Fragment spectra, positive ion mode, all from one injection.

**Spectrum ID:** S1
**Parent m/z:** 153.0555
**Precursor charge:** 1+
- 93.0321 0.18 <C6H5O+>
- 108.0796 0.01
- 111.0412 0.04
- 125.0590 0.25 <C7H9O2+>
- 126.0629 0.07
- 135.0887 0.05
- 153.0561 1.00 <C8H9O3+ precursor>
//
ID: Best structure, with high confidence: Vanillin, COc1cc(C=O)ccc1O (C8H8O3, [M+H]+). Likely class: Phenols. It comes off at 147 s.
Candidates for C8H8O3 [M+H]+, with the chance of each: Vanillin, COc1cc(C=O)ccc1O (94%) | something else (6%)

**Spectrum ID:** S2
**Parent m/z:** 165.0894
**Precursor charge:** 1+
- 105.0333 0.11 <C7H5O+>
- 119.0860 0.14 <C9H11+>
- 129.0645 0.12
- 165.0903 1.00 <C10H13O2+ precursor>
//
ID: C10H13O2+; most likely C10H12O2 as [M+H]+. No structure assigned. It comes off at 156 s.
Candidates for C10H12O2 [M+H]+, with the chance of each: 2-phenylbutyric acid, CCC(C(=O)O)c1ccccc1 (12%) | something else (88%)

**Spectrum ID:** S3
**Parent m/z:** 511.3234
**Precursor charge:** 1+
- 160.0740 0.03
- 179.0762 0.03
- 181.0504 0.18 <C9H9O4+>
- 185.1121 0.04
- 217.1238 0.03
- 249.1128 0.04
- 267.1138 0.11
- 267.1558 1.00 <C13H24NaO4+>
- 268.1621 0.22
- 285.1301 0.04 <C12H22NaO6+>
- 319.1074 0.07
- 332.1119 0.04
- 343.1015 0.08
- 347.1417 0.03
//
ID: Ion formula C26H48NaO8+; adduct and structure open. It comes off at 180 s.

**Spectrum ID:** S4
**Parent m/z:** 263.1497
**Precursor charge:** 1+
- 97.1014 0.15 <C7H13+>
- 107.0773 0.04
- 109.0984 0.04
- 125.0968 0.15 <C8H13O+>
- 153.0556 0.04
- 171.0994 0.06
- 189.1143 0.42 <C9H17O4+>
- 227.0486 0.05
- 227.0815 0.07
- 227.1281 1.00 <C12H19O4+>
- 228.1369 0.15
- 245.1379 0.95 <C12H21O5+>
- 246.1547 0.05
- 261.1139 0.08
//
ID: C12H23O6+; most likely C12H22O6 as [M+H]+. No structure assigned. Likely class: Hydroxy acids and derivatives. It comes off at 181 s.

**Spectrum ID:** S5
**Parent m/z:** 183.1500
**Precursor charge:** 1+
- 94.9510 0.01
- 97.0610 0.05
- 125.0938 0.05
- 138.0979 0.04
- 156.1008 0.03
- 156.1385 0.90 <C9H18NO+>
- 157.1462 0.03
- 183.1477 1.00 <C10H19N2O+ precursor>
//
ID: C10H19N2O+; most likely C10H18N2O as [M+H]+. No structure assigned. It comes off at 197 s.

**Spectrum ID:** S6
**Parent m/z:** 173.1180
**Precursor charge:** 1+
- 86.1074 0.05
- 93.0723 0.19
- 95.0860 0.95 <C7H11+>
- 96.0880 0.06
- 99.0429 0.14 <C5H7O2+>
- 109.0996 0.27 <C8H13+>
- 113.0969 1.00 <C7H13O+>
- 114.0970 0.07
- 119.0587 0.06
- 119.0853 0.06 <C9H11+>
- 137.0953 0.38 <C9H13O+>
- 138.0969 0.10
- 155.1085 0.15 <C9H15O2+>
- 173.1174 0.21 <C9H17O3+ precursor>
//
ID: C9H17O3+; most likely C9H16O3 as [M+H]+. No structure assigned. It comes off at 215 s.

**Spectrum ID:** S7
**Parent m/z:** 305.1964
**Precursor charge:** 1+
- 101.0615 0.22 <C5H9O2+>
- 111.0443 0.20 <C6H7O2+>
- 129.0566 0.57
- 147.0654 0.22 <C6H11O4+>
- 197.1134 0.05
- 201.1152 0.15
- 215.0793 0.05
- 215.1292 1.00 <C11H19O4+>
- 216.1312 0.14
- 233.1376 0.35 <C11H21O5+>
- 234.1479 0.08
- 287.1870 0.50 <C15H27O5+>
- 288.1913 0.08
- 305.1964 0.21 <C15H29O6+ precursor>
//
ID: C15H29O6+; most likely C15H28O6 as [M+H]+. No structure assigned. Likely class: Fatty Acyls. It comes off at 220 s.
Candidates for C15H28O6 [M+H]+, with the chance of each: CC(C)(CO)COC(=O)CCCCC(=O)OCCCCO (in silico) (9%) | O=C(CCCCC(=O)OCCCCCO)OCCCCO (in silico) (6%) | something else (85%)

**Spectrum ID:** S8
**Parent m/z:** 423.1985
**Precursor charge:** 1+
- 133.0872 0.01 <C6H13O3+>
- 155.1108 0.01
- 173.1043 0.01
- 177.1024 0.01
- 180.9945 0.01 <C2H6NaO8+>
- 227.2022 0.11 <C14H27O2+>
- 228.2130 0.02
- 279.1467 0.01 <C12H23O7+>
- 280.2399 0.01
- 367.1370 0.05 <C16H24NaO8+>
- 368.1319 0.02
- 407.3280 0.02
- 421.3186 0.02
- 423.1961 1.00 <C20H32NaO8+ precursor>
//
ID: C20H32NaO8+; most likely C20H32O8 as [M+Na]+. No structure assigned. Likely class: Carboxylic acids and derivatives. Another ion of the same compound would help confirm this. It comes off at 378 s.

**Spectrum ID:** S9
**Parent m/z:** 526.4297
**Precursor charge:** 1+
- 89.0608 0.07
- 133.0872 0.19
- 177.1130 0.17
- 183.2101 0.04 <C13H27+>
- 221.1322 0.09
- 271.2662 0.08 <C17H35O2+>
- 283.1765 0.05 <C12H27O7+>
- 315.2885 0.06
- 327.1999 0.20 <C14H31O8+>
- 328.2002 0.04 <C13H30NO8+>
- 509.4009 0.71 <C27H57O8+>
- 510.4059 0.24
- 511.4206 0.04
- 526.4312 1.00 <C27H60NO8+ precursor>
//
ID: Ion formula C27H60NO8+; adduct and structure open. Likely class: Organooxygen compounds. It comes off at 412 s.

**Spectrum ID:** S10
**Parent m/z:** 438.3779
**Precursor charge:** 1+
- 89.0601 0.05
- 117.0934 0.03
- 133.0886 0.18
- 177.1068 0.04
- 178.1165 0.03
- 183.2131 0.04
- 195.1241 0.07 <C8H19O5+>
- 227.0956 0.04
- 239.1497 0.33 <C10H23O6+>
- 421.3507 1.00 <C23H49O6+>
- 422.2665 0.04
- 422.3588 0.31
- 423.3624 0.03
- 438.3786 0.22 <C23H52NO6+ precursor>
//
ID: C23H52NO6+; most likely C23H48O6 as [M+NH4]+. No structure assigned. Likely class: Organooxygen compounds. It comes off at 413 s.
Candidates for C23H48O6 [M+NH4]+, with the chance of each: 2-[2-[2-[2-(2-tridecoxyethoxy)ethoxy]ethoxy]ethoxy]ethanol, CCCCCCCCCCCCCOCCOCCOCCOCCOCCO (37%) | CCCCCCCCCCC(C)COCCOCCOCCOCCOCCO (in silico) (3%) | something else (60%)

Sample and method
Source: Homo sapiens
Instrument: maXis
Material: skin swab
Treatment: decomposition of donor body outdoors
Clinical group: deceased
Method: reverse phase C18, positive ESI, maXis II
Extract: 80% methanol
Dataset: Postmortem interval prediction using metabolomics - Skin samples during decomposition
